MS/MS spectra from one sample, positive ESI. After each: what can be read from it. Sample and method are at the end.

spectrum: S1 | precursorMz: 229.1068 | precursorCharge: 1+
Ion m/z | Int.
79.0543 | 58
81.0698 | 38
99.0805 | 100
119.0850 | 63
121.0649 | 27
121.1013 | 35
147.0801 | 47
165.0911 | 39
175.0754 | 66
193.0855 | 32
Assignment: Likely formula C11H16O5 ([M+H]+, ion C11H17O5+). Estimated probability 0.92. tR 4.3 min.

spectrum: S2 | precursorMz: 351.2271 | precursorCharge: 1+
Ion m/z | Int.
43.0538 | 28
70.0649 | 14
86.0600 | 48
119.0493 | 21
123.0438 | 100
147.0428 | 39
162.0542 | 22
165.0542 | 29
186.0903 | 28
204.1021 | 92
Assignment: Likely formula C19H30N2O4 ([M+H]+, ion C19H31N2O4+). Estimated probability 0.80. tR 4.4 min.

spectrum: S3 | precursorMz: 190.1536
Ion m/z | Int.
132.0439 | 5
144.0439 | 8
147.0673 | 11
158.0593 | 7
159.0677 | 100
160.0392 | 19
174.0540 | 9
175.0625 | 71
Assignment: No annotation. tR 4.8 min.

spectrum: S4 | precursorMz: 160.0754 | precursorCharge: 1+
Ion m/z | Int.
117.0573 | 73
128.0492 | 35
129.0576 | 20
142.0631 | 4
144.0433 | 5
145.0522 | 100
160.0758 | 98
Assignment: The ion is C10H10NO+. Possibly formed in the source. Estimated probability 0.99. tR 4.5 min.

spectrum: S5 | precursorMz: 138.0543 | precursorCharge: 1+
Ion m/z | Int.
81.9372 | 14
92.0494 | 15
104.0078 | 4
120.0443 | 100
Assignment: The ion is C7H8NO2+. Estimated probability 1.00. tR 4.6 min.

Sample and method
Sample origin: Aspergillus section Flavi
Instrument: Agilent Quadrupole Time-of-Flight LC/MS
Medium: Czapek yeast agar (CYA)
Time: 7 days
Extract: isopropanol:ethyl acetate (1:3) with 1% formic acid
Material: agar culture plugs
Dataset: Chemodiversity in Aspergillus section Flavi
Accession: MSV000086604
